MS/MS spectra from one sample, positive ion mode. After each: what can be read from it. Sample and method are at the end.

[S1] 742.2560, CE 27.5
m/z 519.1855=0.140[C26H31O11+] 501.1758=0.211[C26H29O10+] 483.1637=0.233 465.1552=0.048 407.0807=0.076 337.1436=0.099[C21H21O4+] 313.1435=0.114[C19H21O4+] 295.1330=0.125[C19H19O3+] 283.1336=0.038 271.1328=0.369[C17H19O3+] 253.1223=0.285[C17H17O2+] 249.0615=0.088[C9H13O8+] 231.0499=0.104[C9H11O7+] 227.1067=0.077[C15H15O2+] 225.0912=0.412[C15H13O2+] 159.0813=0.140[C11H11O+] 159.0289=0.084[C6H7O5+] 147.0808=0.084[C10H11O+] 145.0652=0.037 145.0493=0.088[C6H9O4+] 141.0186=0.151[C6H5O4+] 133.0647=0.040[C9H9O+] 129.0188=0.070[C5H5O4+] 127.0393=0.447[C6H7O3+] 121.0650=0.212[C8H9O+] 119.0496=0.075[C8H7O+] 109.0286=0.208[C6H5O2+] 107.0496=0.243[C7H7O+] 105.0185=0.252[C3H5O4+] 99.0445=0.109[C5H7O2+] 97.0289=0.204[C5H5O2+] 87.0084=0.193[C3H3O3+] 85.0291=1.000[C4H5O2+] 81.0342=0.129[C5H5O+] 73.0291=0.038 69.0344=0.172[C4H5O+].
Annotation: Likely formula C33H40O18 ([M+NH4]+, ion C33H44NO18+).

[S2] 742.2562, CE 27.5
m/z 571.2089=0.044 519.1841=0.148 515.7693=0.045 501.1780=0.192[C26H29O10+] 483.1645=0.174[C26H27O9+] 337.1461=0.056 313.1436=0.155[C19H21O4+] 305.7791=0.040 295.1335=0.092[C19H19O3+] 283.1335=0.054[C18H19O3+] 271.1345=0.366 253.1224=0.375[C17H17O2+] 239.1067=0.063[C16H15O2+] 231.0495=0.060[C9H11O7+] 227.1067=0.079[C15H15O2+] 225.0911=0.492[C15H13O2+] 167.0703=0.041[C9H11O3+] 159.0803=0.169[C11H11O+] 147.0805=0.308[C10H11O+] 141.0179=0.151[C6H5O4+] 133.0648=0.076[C9H9O+] 131.0500=0.053[C9H7O+] 127.0394=0.409[C6H7O3+] 121.0651=0.176[C8H9O+] 120.9603=0.043 109.0362=0.052 109.0288=0.234[C6H5O2+] 107.0495=0.451[C7H7O+] 105.0187=0.255[C3H5O4+] 99.0445=0.059[C5H7O2+] 97.0288=0.163[C5H5O2+] 87.0084=0.087[C3H3O3+] 85.0291=1.000[C4H5O2+] 81.0342=0.081[C5H5O+] 73.0295=0.046[C3H5O2+] 69.0342=0.096[C4H5O+].
Annotation: Likely formula C33H40O18 ([M+NH4]+, ion C33H44NO18+).

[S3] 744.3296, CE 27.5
m/z 411.1135=0.354[C15H23O13+] 393.1031=0.441[C15H21O12+] 375.0909=0.084 357.0814=0.020 271.0815=0.024 253.0709=0.037 249.0607=0.329[C9H13O8+] 231.0502=0.483[C9H11O7+] 213.0395=0.090[C9H9O6+] 167.0708=0.021 159.0293=0.093[C6H7O5+] 147.0285=0.034 145.0496=0.263[C6H9O4+] 137.1326=0.171[C10H17+] 129.0186=0.023 127.0392=0.968[C6H7O3+] 109.0289=0.419[C6H5O2+] 105.0188=0.923[C3H5O4+] 99.0446=0.158[C5H7O2+] 97.0290=0.412[C5H5O2+] 95.0862=0.149[C7H11+] 87.0083=0.429[C3H3O3+] 85.0292=1.000[C4H5O2+] 81.0707=0.930[C6H9+] 81.0343=0.164[C5H5O+] 79.0550=0.061[C6H7+] 73.0291=0.057[C3H5O2+] 72.0815=0.022 71.0500=0.023 69.0343=0.244[C4H5O+] 67.0552=0.021 61.0293=0.023 57.0344=0.049[C3H5O+] 53.0395=0.039.
Annotation: Likely formula C31H50O19 ([M+NH4]+, ion C31H54NO19+).

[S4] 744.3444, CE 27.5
m/z 744.3402=0.184[precursor] 635.9125=0.034 533.2756=0.065[C29H41O9+] 389.0691=0.038 303.2314=0.209[C20H31O2+] 301.2162=0.204[C20H29O2+] 285.2208=0.152[C20H29O+] 271.2065=0.046[C19H27O+] 249.0619=0.063[C9H13O8+] 231.0508=0.115[C9H11O7+] 189.1270=0.331[C13H17O+] 175.1117=0.059[C12H15O+] 159.0291=0.061[C6H7O5+] 149.0959=0.385[C10H13O+] 147.0803=0.043[C10H11O+] 145.0490=0.052[C6H9O4+] 141.0182=0.184[C6H5O4+] 129.0181=0.036 127.0390=0.456[C6H7O3+] 109.0288=0.211[C6H5O2+] 105.0184=0.267[C3H5O4+] 99.0445=0.119[C5H7O2+] 97.0288=0.159[C5H5O2+] 87.0082=0.165[C3H3O3+] 86.0971=0.033 85.0291=1.000[C4H5O2+] 84.0518=0.027 81.0706=0.055[C6H9+] 81.0341=0.068[C5H5O+] 73.0291=0.040[C3H5O2+] 69.0342=0.136[C4H5O+].
Annotation: Ion formula C35H54NO16+; adduct and structure open.

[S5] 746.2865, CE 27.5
m/z 405.1539=0.214[C21H25O8+] 387.1427=0.109 375.1436=1.000[C20H23O7+] 371.1484=0.025 357.1332=0.554[C20H21O6+] 342.1099=0.026 339.1230=0.036 327.1231=0.085[C19H19O5+] 325.1070=0.195[C19H17O5+] 315.1223=0.297[C18H19O5+] 307.0960=0.061[C19H15O4+] 297.1122=0.097[C18H17O4+] 295.0960=0.046[C18H15O4+] 283.0964=0.128[C17H15O4+] 265.0856=0.038 255.1016=0.041[C16H15O3+] 251.0701=0.034 233.0817=0.033 223.0762=0.025 205.0859=0.116[C12H13O3+] 203.0702=0.236[C12H11O3+] 193.0860=0.027 191.0701=0.062[C11H11O3+] 179.0705=0.037 175.0752=0.064[C11H11O2+] 167.0703=0.311[C9H11O3+] 161.0597=0.098[C10H9O2+] 145.0494=0.045[C6H9O4+] 137.0596=0.039 127.0392=0.063[C6H7O3+] 109.0293=0.030 107.0494=0.020 97.0288=0.077[C5H5O2+] 85.0291=0.264[C4H5O2+] 69.0343=0.039 61.0291=0.021.
Annotation: Tentative composition C33H48NO18+. Likely class: Lignan glycosides.

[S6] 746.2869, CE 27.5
m/z 405.1547=0.093[C21H25O8+] 389.1594=0.076[C21H25O7+] 387.1447=0.073[C21H23O7+] 375.1439=0.438[C20H23O7+] 371.1488=0.450[C21H23O6+] 357.1330=0.307[C20H21O6+] 339.1218=0.031 327.1229=0.057[C19H19O5+] 325.1071=0.136[C19H17O5+] 323.0912=0.022 315.1223=0.163[C18H19O5+] 307.0965=0.025 297.1124=0.059[C18H17O4+] 295.0960=0.031 283.0960=0.087[C17H15O4+] 255.1017=0.022 235.0964=0.404[C13H15O4+] 217.0858=0.077[C13H13O3+] 209.0811=0.083[C11H13O4+] 205.0860=0.123[C12H13O3+] 203.0704=0.132[C12H11O3+] 193.0861=0.541[C11H13O3+] 191.0704=0.175[C11H11O3+] 189.0914=0.032 179.0701=0.035 175.0754=1.000[C11H11O2+] 167.0704=0.435[C9H11O3+] 163.0754=0.021 161.0597=0.150[C10H9O2+] 157.0652=0.023 133.0650=0.047[C9H9O+] 105.0704=0.026 97.0288=0.023 85.0292=0.063[C4H5O2+].
Annotation: Likely formula C33H44O18 ([M+NH4]+, ion C33H48NO18+).

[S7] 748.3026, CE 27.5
m/z 389.1599=0.066[C21H25O7+] 371.1487=1.000[C21H23O6+] 353.1383=0.396[C21H21O5+] 341.1389=0.043[C20H21O5+] 339.1237=0.057[C20H19O5+] 326.1147=0.036 321.1118=0.111[C20H17O4+] 313.1064=0.072 309.1119=0.090[C19H17O4+] 306.0886=0.043 301.1054=0.057 300.0992=0.193[C17H16O5+•] 293.1177=0.080[C19H17O3+] 285.0755=0.110[C16H13O5+] 281.1175=0.048[C18H17O3+] 278.0923=0.062 277.0856=0.056[C18H13O3+] 265.1076=0.105[C14H17O5+] 261.0906=0.109[C18H13O2+] 249.0915=0.047[C17H13O2+] 247.0966=0.058[C14H15O4+] 241.0856=0.052[C15H13O3+] 235.0965=0.103[C13H15O4+] 217.0859=0.210[C13H13O3+] 205.0849=0.163 203.0702=0.039 190.0625=0.051 189.0912=0.054[C12H13O2+] 188.0704=0.075[C11H10NO2+] 187.0755=0.169[C12H11O2+] 175.0753=0.264[C11H11O2+] 173.0596=0.158[C11H9O2+] 167.0702=0.193[C9H11O3+] 137.0599=0.309[C8H9O2+] 107.0496=0.050[C7H7O+] 85.0291=0.045[C4H5O2+].
Annotation: Likely formula C33H46O18 ([M+NH4]+, ion C33H50NO18+). Likely class: Lignan glycosides.

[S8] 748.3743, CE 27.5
m/z 411.1144=0.057[C15H23O13+] 404.8684=0.048 393.1033=0.100[C15H21O12+] 392.1353=0.051[C19H22NO8+] 375.0916=0.055[C15H19O11+] 303.2328=0.077[C20H31O2+] 285.2211=0.085[C20H29O+] 257.2260=0.062[C19H29+] 249.0610=0.285[C9H13O8+] 241.1984=0.043 231.0500=0.280[C9H11O7+] 159.0293=0.053[C6H7O5+] 145.9721=0.042 145.0499=0.081[C6H9O4+] 142.1762=0.041 133.1010=0.051[C10H13+] 127.0392=0.990[C6H7O3+] 119.0855=0.055[C9H11+] 109.1014=0.042[C8H13+] 109.0289=0.418[C6H5O2+] 105.0187=0.654[C3H5O4+] 99.0446=0.061[C5H7O2+] 97.0288=0.319[C5H5O2+] 87.0084=0.413[C3H3O3+] 85.0291=1.000[C4H5O2+] 81.0708=0.044[C6H9+] 81.0342=0.181[C5H5O+] 69.0344=0.300[C4H5O+] 61.0293=0.059[C2H5O2+] 58.0620=0.049.
Annotation: Likely formula C35H54O16 ([M+NH4]+, ion C35H58NO16+).

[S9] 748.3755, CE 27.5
m/z 551.2875=0.166[C29H43O10+] 533.2729=0.114 515.2626=0.044 393.1008=0.055 321.2422=0.204[C20H33O3+] 303.2319=0.477[C20H31O2+] 285.2207=0.363 267.2104=0.053[C20H27+] 257.2265=0.055[C19H29+] 249.0611=0.138[C9H13O8+] 241.1953=0.104[C18H25+] 231.0497=0.247[C9H11O7+] 173.1317=0.044 159.0292=0.065[C6H7O5+] 153.1270=0.042[C10H17O+] 147.1169=0.103[C11H15+] 145.1015=0.042[C11H13+] 145.0495=0.184[C6H9O4+] 135.1169=0.164[C10H15+] 127.0391=0.721[C6H7O3+] 123.1169=0.042[C9H15+] 121.1015=0.042[C9H13+] 119.0859=0.059[C9H11+] 109.1014=0.264[C8H13+] 109.0289=0.381[C6H5O2+] 107.0860=0.102[C8H11+] 105.0187=0.587[C3H5O4+] 99.0446=0.193[C5H7O2+] 97.0288=0.344[C5H5O2+] 95.0860=0.260[C7H11+] 93.0703=0.094[C7H9+] 87.0084=0.454[C3H3O3+] 85.0291=1.000[C4H5O2+] 81.0706=0.114[C6H9+] 81.0344=0.194[C5H5O+] 69.0344=0.234[C4H5O+].
Annotation: Likely formula C35H54O16 ([M+NH4]+, ion C35H58NO16+).

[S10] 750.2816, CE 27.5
m/z 409.1487=0.020 211.0965=0.244[C11H15O4+] 193.0861=0.039 181.0495=0.063[C9H9O4+] 167.0703=1.000[C9H11O3+].
Annotation: Likely formula C32H44O19 ([M+NH4]+, ion C32H48NO19+). Likely class: Tannins.

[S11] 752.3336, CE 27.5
m/z 231.0492=0.150 206.9785=0.112[C5H3O9+] 203.1805=1.000[C15H23+] 159.0293=0.139[C6H7O5+] 147.1170=0.228[C11H15+] 133.1011=0.210[C10H13+] 127.0391=0.256[C6H7O3+] 121.1008=0.160[C9H13+] 119.0859=0.191[C9H11+] 109.1017=0.217[C8H13+] 109.0284=0.175[C6H5O2+] 107.0859=0.612[C8H11+] 105.0702=0.516[C8H9+] 105.0184=0.180[C3H5O4+] 97.0289=0.186[C5H5O2+] 95.0860=0.518[C7H11+] 93.0704=0.250[C7H9+] 91.0547=0.142[C7H7+] 87.0083=0.190[C3H3O3+] 85.0290=0.881[C4H5O2+] 84.0813=0.119 81.0706=0.477[C6H9+] 81.0343=0.246[C5H5O+] 70.0657=0.107 69.0343=0.138[C4H5O+] 57.9560=0.091 56.9808=0.086 55.0050=0.084.
Annotation: Likely formula C33H50O18 ([M+NH4]+, ion C33H54NO18+).

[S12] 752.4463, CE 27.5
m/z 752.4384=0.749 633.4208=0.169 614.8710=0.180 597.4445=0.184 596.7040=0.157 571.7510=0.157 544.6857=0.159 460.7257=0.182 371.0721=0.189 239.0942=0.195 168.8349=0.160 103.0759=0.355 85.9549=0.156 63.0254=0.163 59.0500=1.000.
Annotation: Not annotated.

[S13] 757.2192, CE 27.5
m/z 757.2161=0.265[precursor] 739.2078=0.413[C33H39O19+] 721.1974=0.228[C33H37O18+] 703.1850=0.081 691.1877=0.086[C32H35O17+] 685.1747=0.049 673.1779=0.122[C32H33O16+] 661.1769=0.082[C31H33O16+] 643.1633=0.056 637.1789=0.189[C29H33O16+] 619.1660=0.503[C29H31O15+] 589.1571=0.051[C28H29O14+] 571.1450=0.057 457.1078=0.074 439.1000=0.100 427.0959=0.055 421.0912=0.181 409.0919=0.176[C22H17O8+] 403.0814=0.283[C23H15O7+] 391.0815=0.322[C22H15O7+] 379.0812=0.530[C21H15O7+] 375.0866=0.073[C22H15O6+] 365.1028=0.136[C21H17O6+] 363.0868=0.062 361.0704=0.135[C21H13O6+] 355.0822=0.151[C19H15O7+] 351.0869=0.151[C20H15O6+] 349.0714=0.343[C20H13O6+] 347.0934=0.049 337.0705=0.678[C19H13O6+] 335.0917=0.091[C20H15O5+] 325.0707=1.000[C18H13O6+] 307.0604=0.308[C18H11O5+] 295.0602=0.376[C17H11O5+] 294.0526=0.052 85.0291=0.067[C4H5O2+].
Annotation: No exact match. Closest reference: Vicenin 2, O=c1cc(-c2ccc(O)cc2)oc2c(C3OC(CO)C(O)C(O)C3O)c(O)c(C3OC(CO)C(O)C(O)C3O)c(O)c12 ([M+H]+ 595.1657), shifted by +162.0528 (+C6H10O5). (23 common, 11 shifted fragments) Ion C33H41O20+, neutral C33H40O20. Treat the relationship as a lead only.

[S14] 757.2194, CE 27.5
m/z 757.2200=0.198[precursor] 739.2055=0.113 721.1960=0.049 637.1788=0.124[C29H33O16+] 577.1479=0.184 559.1464=0.233[C27H27O13+] 541.1327=0.138 511.1262=0.105 481.1126=0.056 475.1233=0.240[C23H23O11+] 457.1128=0.735[C23H21O10+] 439.1027=0.110[C23H19O9+] 421.0920=0.096 409.0911=0.164 403.0829=0.199[C23H15O7+] 391.0801=0.211 379.0806=0.417[C21H15O7+] 375.0851=0.100 365.1019=0.137[C21H17O6+] 361.0718=0.171[C21H13O6+] 355.0816=0.173[C19H15O7+] 351.0854=0.254 349.0695=0.295 337.0707=0.698[C19H13O6+] 325.0704=1.000[C18H13O6+] 321.0778=0.044 309.0749=0.044 307.0597=0.227[C18H11O5+] 295.0597=0.423[C17H11O5+] 294.0515=0.097 127.0388=0.042[C6H7O3+] 109.0290=0.041[C6H5O2+] 103.0395=0.043[C4H7O3+] 97.0293=0.040[C5H5O2+] 85.0291=0.383[C4H5O2+] 69.0343=0.059[C4H5O+].
Annotation: Ion formula C33H41O20+; adduct and structure open.

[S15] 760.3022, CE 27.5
m/z 419.1705=0.023[C22H27O8+] 401.1594=0.406[C22H25O7+] 383.1482=0.086 351.1202=0.021 330.1092=0.097 315.0870=0.052[C17H15O6+] 265.1069=0.949[C14H17O5+] 247.0972=0.068[C14H15O4+] 235.0970=0.204[C13H15O4+] 217.0859=0.466[C13H13O3+] 207.0652=0.020 205.0860=0.983[C12H13O3+] 203.0701=0.104[C12H11O3+] 193.0858=0.024 190.0623=0.353[C11H10O3+•] 187.0759=0.088[C12H11O2+] 173.0598=1.000[C11H9O2+] 167.0701=0.412[C9H11O3+] 159.0803=0.057[C11H11O+] 145.0650=0.224[C10H9O+] 117.0700=0.059[C9H9+] 107.0498=0.083[C7H7O+] 85.0291=0.081[C4H5O2+] 81.0341=0.119[C5H5O+].
Annotation: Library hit: Eleutheroside E; C34H46O18; [M+NH4]+; COc1cc(C2OCC3C(c4cc(OC)c(OC5OC(CO)C(O)C(O)C5O)c(OC)c4)OCC23)cc(OC)c1OC1OC(CO)C(O)C(O)C1O. No standard was run, so an isomer is possible. Compound class: Lignans, neolignans and related compounds > Lignan glycosides.

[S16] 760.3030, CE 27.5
m/z 401.1595=1.000[C22H25O7+] 383.1491=0.587[C22H23O6+] 371.1513=0.020 368.1242=0.158 353.1005=0.069 351.1228=0.051[C21H19O5+] 339.1231=0.045[C20H19O5+] 337.1068=0.058[C20H17O5+] 336.1004=0.047 323.1286=0.055[C20H19O4+] 319.0963=0.041[C20H15O4+] 311.1274=0.040[C19H19O4+] 308.1046=0.050 307.0952=0.075 291.1019=0.093[C19H15O3+] 279.1012=0.107[C18H15O3+] 276.0783=0.036 271.0959=0.038 264.0777=0.020 263.1077=0.073[C18H15O2+] 261.0908=0.020 251.1061=0.047[C17H15O2+] 248.0833=0.037 247.0752=0.048[C17H11O2+] 233.0980=0.028 229.0866=0.058[C14H13O3+] 219.0811=0.020 217.0862=0.127[C13H13O3+] 205.0858=0.045[C12H13O3+] 187.0751=0.035 167.0701=0.154[C9H11O3+] 107.0497=0.043[C7H7O+] 85.0290=0.033.
Annotation: [M+NH4]+ of C34H46O18: Eleutheroside E, COc1cc(C2OCC3C(c4cc(OC)c(OC5OC(CO)C(O)C(O)C5O)c(OC)c4)OCC23)cc(OC)c1OC1OC(CO)C(O)C(O)C1O, or an isomer much like it.
Structure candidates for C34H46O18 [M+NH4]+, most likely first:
- Eleutheroside E, COc1cc(C2OCC3C(c4cc(OC)c(OC5OC(CO)C(O)C(O)C5O)c(OC)c4)OCC23)cc(OC)c1OC1OC(CO)C(O)C(O)C1O: 44%
- COc1cc(C2OCC3C(c4cc(OC)c(OC5OC(CO)C(O)C(O)C5O)c(OC)c4)OCC23)cc(CO)c1OC1OC(CO)C(O)C(O)C1O: 4%
- something else: 52%

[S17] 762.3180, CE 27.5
m/z 211.0966=0.200[C11H15O4+] 193.0861=0.137[C11H13O3+] 167.0704=1.000[C9H11O3+] 161.0598=0.096[C10H9O2+] 133.0650=0.036 105.0704=0.025 85.0291=0.022.
Annotation: Likely formula C34H48O18 ([M+NH4]+, ion C34H52NO18+).
Structure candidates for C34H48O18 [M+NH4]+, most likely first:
- COc1cc(C=CCO)cc(OC)c1OC(COC1OC(CO)C(O)C(O)C1O)Cc1cc(OC)c(OC2OC(CO)C(O)C(O)C2O)c(OC)c1: 7%
- COc1cc(C=CCOC2OC(CO)C(O)C(O)C2O)cc(OC)c1OC(CO)Cc1cc(OC)c(OC2OC(CO)C(O)C(O)C2O)c(OC)c1 (in silico): 3%
- something else: 90%

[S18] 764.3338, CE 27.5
m/z 423.2018=0.229[C22H31O8+] 405.1909=0.510[C22H29O7+] 387.1797=0.064[C22H27O6+] 355.1543=0.037 233.1179=0.033 201.0916=0.036 193.0864=0.193[C11H13O3+] 187.0759=0.032 181.0861=0.051[C10H13O3+] 167.0704=1.000[C9H11O3+] 163.0755=0.145[C10H11O2+] 161.0596=0.085[C10H9O2+] 151.0755=0.034 145.0649=0.030 133.0648=0.020 131.0495=0.057[C9H7O+] 107.0495=0.051[C7H7O+] 97.0290=0.040[C5H5O2+] 85.0291=0.122[C4H5O2+].
Annotation: Likely formula C34H50O18 ([M+NH4]+, ion C34H54NO18+). Likely class: Lignan glycosides.

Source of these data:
Organism listed for the study: Selaginella moellendorffii
Instrument: Q Exactive
Project: Reference metabolome of Selaginella moellendorffii, several tissues, redundant spectra removed
